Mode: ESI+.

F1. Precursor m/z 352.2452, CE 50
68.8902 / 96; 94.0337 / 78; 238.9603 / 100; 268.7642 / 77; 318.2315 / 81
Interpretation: No annotation. Eluted at 9.2 min.

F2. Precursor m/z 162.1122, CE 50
46.9250 / 22; 60.0807 / 27 C3H10N+; 85.0284 / 21 C4H5O2+ (loss of C3H11NO); 103.0393 / 39 C4H7O3+ (loss of C3H9N); 162.1126 / 100 C7H16NO3+ precursor
Interpretation: Composition C7H16NO3+; not identified further. Confidence 1.00. Eluted at 9.3 min.

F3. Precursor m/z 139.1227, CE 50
70.0654 / 6 C4H8N+ (loss of C4H7N); 92.1104 / 8; 97.0762 / 4 C5H9N2+ (loss of C3H6); 98.0962 / 6 C6H12N+ (loss of C2H3N); 110.0842 / 4; 111.0919 / 12 C6H11N2+ (loss of C2H4); 121.0402 / 7; 139.1228 / 100 C8H15N2+ precursor
Interpretation: Composition C8H15N2+; not identified further. Confidence 0.99. Eluted at 9.2 min.

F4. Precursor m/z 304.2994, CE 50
58.0651 / 42 C3H8N+; 91.0542 / 100 C7H7+; 212.2372 / 25 C14H30N+ (loss of C7H8); 304.2996 / 66 C21H38N+ precursor
Interpretation: Composition C21H38N+; not identified further. Likely class: Benzene and substituted derivatives. Confidence 1.00. Eluted at 9.3 min.

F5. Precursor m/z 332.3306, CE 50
58.0650 / 41 C3H8N+; 91.0541 / 100 C7H7+; 240.2686 / 26 C16H34N+ (loss of C7H8); 332.3308 / 83 C23H42N+ precursor
Interpretation: Composition C23H42N+; not identified further. Confidence 1.00. Eluted at 9.3 min.

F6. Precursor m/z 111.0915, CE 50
42.0338 / 1 C2H4N+ (loss of C4H7N); 43.0542 / 1 C3H7+ (loss of C3H4N2); 69.0356 / 1; 70.0651 / 20 C4H8N+ (loss of C2H3N); 111.0916 / 100 C6H11N2+ precursor
Interpretation: Composition C6H11N2+; not identified further. Confidence 0.99. Eluted at 9.3 min.

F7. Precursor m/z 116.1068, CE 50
43.9389 / 9; 44.0496 / 10 C2H6N+ (loss of C4H8O); 70.0651 / 100 C4H8N+ (loss of C2H6O); 72.0807 / 85 C4H10N+ (loss of C2H4O); 73.0838 / 12; 98.0968 / 12 C6H12N+ (loss of H2O)
Interpretation: Composition C6H14NO+; not identified further. Confidence 1.00. Eluted at 9.3 min.

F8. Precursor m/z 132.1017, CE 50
43.0290 / 12; 44.0494 / 93 C2H6N+ (loss of C4H8O2); 68.0496 / 4; 69.0698 / 5 C5H9+ (loss of CH5NO2); 86.0599 / 4 C4H8NO+ (loss of C2H6O); 86.0963 / 63 C5H12N+ (loss of CH2O2); 90.0549 / 100 C3H8NO2+ (loss of C3H6)
Interpretation: Ion C6H14NO2+, likely [M+H]+ of C6H13NO2; structure open. Likely class: Carboxylic acids and derivatives. Confidence 0.99. Eluted at 9.2 min.
Chance of each structure for C6H13NO2 [M+H]+: 2-(propan-2-ylamino)propanoic acid, CC(C)NC(C)C(=O)O, p=18%; Leucine, CC(C)CC(N)C(=O)O, p=4%; something else, p=78%

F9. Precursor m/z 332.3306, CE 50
58.0650 / 42 C3H8N+; 91.0541 / 100 C7H7+; 240.2684 / 26 C16H34N+ (loss of C7H8); 332.3309 / 79 C23H42N+ precursor
Interpretation: [M]+ of C23H42N: Benzyl-dimethyl-tetradecylammonium, CCCCCCCCCCCCCC[N+](C)(C)Cc1ccccc1, or an isomer much like it. Likely class: Benzene and substituted derivatives. Confidence 0.97. Eluted at 9.2 min.
Chance of each structure for C23H42N [M]+: Benzyl-dimethyl-tetradecylammonium, CCCCCCCCCCCCCC[N+](C)(C)Cc1ccccc1, p=97%; something else, p=3%

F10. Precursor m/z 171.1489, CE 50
46.0651 / 100 C2H8N+; 55.0544 / 21 C4H7+; 72.0446 / 92 C3H6NO+ (loss of C6H13N); 83.0857 / 30 C6H11+ from *C1CCCCC1; 89.0711 / 51 C3H9N2O+ (loss of C6H10); 127.9731 / 24; 171.1501 / 33 C9H19N2O+ precursor
Interpretation: C9H18N2O, seen as [M+H]+; assigned to 3-Cyclohexyl-1,1-dimethylurea, CN(C)C(=O)NC1CCCCC1. Likely class: Organic carbonic acids and derivatives. Confidence 0.92. Eluted at 9.3 min.
Chance of each structure for C9H18N2O [M+H]+: 3-Cyclohexyl-1,1-dimethylurea, CN(C)C(=O)NC1CCCCC1, p=92%; something else, p=8%

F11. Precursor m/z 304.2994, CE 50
58.0650 / 33 C3H8N+; 91.0542 / 100 C7H7+; 212.2373 / 20 C14H30N+ (loss of C7H8); 304.2994 / 60 C21H38N+ precursor
Interpretation: Composition C21H38N+; not identified further. Likely class: Benzene and substituted derivatives. Confidence 1.00. Eluted at 9.3 min.

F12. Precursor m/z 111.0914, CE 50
42.0339 / 1 C2H4N+ (loss of C4H7N); 43.0542 / 1 C3H7+ (loss of C3H4N2); 70.0651 / 19 C4H8N+ (loss of C2H3N); 111.0916 / 100 C6H11N2+ precursor
Interpretation: Composition C6H11N2+; not identified further. Confidence 0.99. Eluted at 9.3 min.

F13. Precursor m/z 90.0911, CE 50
44.0494 / 100 C2H6N+ (loss of C2H6O); 72.0807 / 42 C4H10N+ (loss of H2O); 90.0912 / 31 C4H12NO+ precursor
Interpretation: Ion C4H12NO+, likely [M+H]+ of C4H11NO; structure open. Likely class: Organonitrogen compounds. Confidence 0.99. Eluted at 9.3 min.
Chance of each structure for C4H11NO [M+H]+: 2-(ethylamino)ethanol, CCNCCO, p=27%; Dimethylethanolamine, CN(C)CCO, p=25%; 3-(methylamino)propan-1-ol, CNCCCO, p=5%; something else, p=43%

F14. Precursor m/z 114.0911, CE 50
43.0178 / 7 C2H3O+ (loss of C4H9N); 44.0494 / 100 C2H6N+ (loss of C4H6O); 58.0653 / 4 C3H8N+ (loss of C3H4O); 70.0653 / 4; 72.0808 / 15 C4H10N+ (loss of C2H2O); 86.0600 / 6 C4H8NO+ (loss of C2H4); 86.0714 / 8; 114.0910 / 19 C6H12NO+ precursor
Interpretation: Composition C6H12NO+; not identified further. Confidence 0.97. Eluted at 9.2 min.

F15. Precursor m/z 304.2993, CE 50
58.0650 / 34 C3H8N+; 91.0541 / 100 C7H7+; 212.2374 / 24 C14H30N+ (loss of C7H8); 304.2997 / 71 C21H38N+ precursor
Interpretation: [M]+ of C21H38N: Benzododecinium, CCCCCCCCCCCC[N+](C)(C)Cc1ccccc1, or an isomer much like it. Likely class: Benzene and substituted derivatives. Confidence 0.97. Eluted at 9.2 min.
Chance of each structure for C21H38N [M]+: Benzododecinium, CCCCCCCCCCCC[N+](C)(C)Cc1ccccc1, p=97%; something else, p=3%

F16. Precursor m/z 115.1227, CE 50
44.0496 / 5 C2H6N+ (loss of C4H9N); 55.0542 / 20 C4H7+ (loss of C2H8N2); 70.0651 / 4 C4H8N+ (loss of C2H7N); 72.0808 / 100 C4H10N+ (loss of C2H5N); 87.0917 / 3; 98.0969 / 5 C6H12N+ (loss of NH3); 115.1228 / 10 C6H15N2+ precursor
Interpretation: Ion C6H15N2+, likely [M+H]+ of C6H14N2; structure open. Confidence 0.74. Eluted at 9.3 min.
Chance of each structure for C6H14N2 [M+H]+: 2,4,5-trimethylimidazolidine, CC1NC(C)C(C)N1, p=5%; 2-methyl-1,3-diazepane, CC1NCCCCN1, p=4%; N'-ethenylbutane-1,4-diamine, C=CNCCCCN, p=4%; 2-(aziridin-1-yl)-2-methylpropan-1-amine, CC(C)(CN)N1CC1, p=3%; something else, p=84%

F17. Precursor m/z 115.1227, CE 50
44.0495 / 5 C2H6N+ (loss of C4H9N); 55.0542 / 28 C4H7+ (loss of C2H8N2); 70.0652 / 5 C4H8N+ (loss of C2H7N); 72.0807 / 100 C4H10N+ (loss of C2H5N); 98.0969 / 5 C6H12N+ (loss of NH3); 115.1232 / 7 C6H15N2+ precursor
Interpretation: Ion C6H15N2+, likely [M+H]+ of C6H14N2; structure open. Confidence 0.74. Eluted at 9.3 min.
Chance of each structure for C6H14N2 [M+H]+: 2,4,5-trimethylimidazolidine, CC1NC(C)C(C)N1, p=5%; 2-methyl-1,3-diazepane, CC1NCCCCN1, p=4%; N'-ethenylbutane-1,4-diamine, C=CNCCCCN, p=4%; 2-(aziridin-1-yl)-2-methylpropan-1-amine, CC(C)(CN)N1CC1, p=3%; something else, p=84%

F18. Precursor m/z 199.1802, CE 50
74.0963 / 100 C4H12N+; 100.0842 / 19; 100.1138 / 23; 122.9232 / 18
Interpretation: Composition C11H23N2O+; not identified further. Confidence 0.91. Eluted at 9.2 min.
Chance of each structure for C11H22N2O [M+H]+: 1-cyclohexyl-3-(2-methylpropyl)urea, CC(C)CNC(=O)NC1CCCCC1, p=21%; 1-butyl-3-cyclohexylurea, CCCCNC(=O)NC1CCCCC1, p=9%; something else, p=70%

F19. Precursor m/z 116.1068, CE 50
44.0495 / 11 C2H6N+ (loss of C4H8O); 55.0541 / 10 C4H7+ (loss of C2H7NO); 70.0651 / 100 C4H8N+ (loss of C2H6O); 72.0808 / 62 C4H10N+ (loss of C2H4O); 73.0840 / 14; 98.0965 / 11 C6H12N+ (loss of H2O); 116.1071 / 10 C6H14NO+ precursor
Interpretation: Composition C6H14NO+; not identified further. Confidence 1.00. Eluted at 9.2 min.

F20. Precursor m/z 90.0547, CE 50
41.9536 / 7; 43.0577 / 8; 44.0494 / 100 C2H6N+ (loss of CH2O2); 72.0807 / 44; 90.0549 / 15 C3H8NO2+ precursor
Interpretation: Composition C3H8NO2+; not identified further. May be an in-source fragment. Confidence 1.00. Eluted at 9.3 min.

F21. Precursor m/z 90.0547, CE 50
43.0292 / 6; 44.0494 / 100 C2H6N+ (loss of CH2O2); 72.0807 / 34; 90.0552 / 14 C3H8NO2+ precursor
Interpretation: Composition C3H8NO2+; not identified further. May be an in-source fragment. Confidence 1.00. Eluted at 9.3 min.

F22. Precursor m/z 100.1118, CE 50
54.0098 / 7; 55.0543 / 31 C4H7+ (loss of C2H7N); 83.0858 / 12 C6H11+ (loss of NH3); 100.1120 / 100 C6H14N+ precursor
Interpretation: Composition C6H14N+; not identified further. Confidence 1.00. Eluted at 9.3 min.

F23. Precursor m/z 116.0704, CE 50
70.0650 / 100 C4H8N+ pyrrolinium (proline/pyrrolidine immonium); 72.0807 / 76 C4H10N+ (loss of CO2); 73.0840 / 15; 98.0963 / 15; 116.0706 / 34 C5H10NO2+ precursor
Interpretation: C5H9NO2, seen as [M+H]+; assigned to Proline, O=C(O)C1CCCN1. Likely class: Carboxylic acids and derivatives. Confidence 0.93. Eluted at 9.2 min.
Chance of each structure for C5H9NO2 [M+H]+: Proline, O=C(O)C1CCCN1, p=93%; something else, p=7%

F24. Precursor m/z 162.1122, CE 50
57.0336 / 21 C3H5O+; 60.0809 / 46 C3H10N+; 103.0387 / 43 C4H7O3+ (loss of C3H9N); 162.1122 / 100 C7H16NO3+ precursor
Interpretation: Composition C7H16NO3+; not identified further. Confidence 1.00. Eluted at 9.2 min.

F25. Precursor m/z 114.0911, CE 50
44.0494 / 100 C2H6N+ (loss of C4H6O); 58.0651 / 8 C3H8N+ (loss of C3H4O); 68.0497 / 4; 70.0650 / 5 C4H8N+ (loss of C2H4O); 72.0810 / 16 C4H10N+ (loss of C2H2O); 86.0603 / 6 C4H8NO+ (loss of C2H4); 86.0714 / 9; 114.0911 / 21 C6H12NO+ precursor
Interpretation: Composition C6H12NO+; not identified further. Confidence 0.97. Eluted at 9.3 min.

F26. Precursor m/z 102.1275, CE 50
44.0040 / 6; 46.0651 / 8 C2H8N+ (loss of C4H8); 56.0494 / 10; 74.0967 / 12 C4H12N+ (loss of C2H4); 102.1276 / 100 C6H16N+ precursor
Interpretation: Ion C6H16N+, likely [M+H]+ of C6H15N; structure open. Likely class: Organonitrogen compounds. Confidence 0.90. Eluted at 9.3 min.
Chance of each structure for C6H15N [M+H]+: Triethylamine, CCN(CC)CC, p=43%; hexylamine, CCCCCCN, p=4%; something else, p=53%

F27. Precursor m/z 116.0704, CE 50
44.0496 / 9 C2H6N+ (loss of C3H4O2); 70.0651 / 100 C4H8N+ pyrrolinium (proline/pyrrolidine immonium); 72.0808 / 59 C4H10N+ (loss of CO2); 73.0842 / 11; 103.0514 / 7; 116.0707 / 26 C5H10NO2+ precursor
Interpretation: C5H9NO2, seen as [M+H]+; assigned to Proline, O=C(O)C1CCCN1. Likely class: Carboxylic acids and derivatives. Confidence 0.94. Eluted at 9.3 min.
Chance of each structure for C5H9NO2 [M+H]+: Proline, O=C(O)C1CCCN1, p=94%; something else, p=6%

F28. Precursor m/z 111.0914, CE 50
42.0338 / 1 C2H4N+ (loss of C4H7N); 43.0541 / 1 C3H7+ (loss of C3H4N2); 70.0651 / 20 C4H8N+ (loss of C2H3N); 111.0916 / 100 C6H11N2+ precursor
Interpretation: Composition C6H11N2+; not identified further. Confidence 0.99. Eluted at 9.2 min.

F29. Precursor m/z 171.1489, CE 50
46.0651 / 100 C2H8N+; 72.0445 / 72 C3H6NO+ (loss of C6H13N); 83.0854 / 33 C6H11+ from *C1CCCCC1; 89.0710 / 46 C3H9N2O+ (loss of C6H10); 127.0140 / 23; 171.1492 / 45 C9H19N2O+ precursor
Interpretation: C9H18N2O, seen as [M+H]+; assigned to 3-Cyclohexyl-1,1-dimethylurea, CN(C)C(=O)NC1CCCCC1. Likely class: Organic carbonic acids and derivatives. Confidence 0.91. Eluted at 9.2 min.
Chance of each structure for C9H18N2O [M+H]+: 3-Cyclohexyl-1,1-dimethylurea, CN(C)C(=O)NC1CCCCC1, p=91%; something else, p=9%

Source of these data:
Acquired on: Thermo Orbitrap Exploris 240
Run type: pooled QC
Sample: chromatography: HILIC; Atlantis Premier BEH Z-HILIC (100 x 2.1mm, 1.7um); material: Red blood cells
Study: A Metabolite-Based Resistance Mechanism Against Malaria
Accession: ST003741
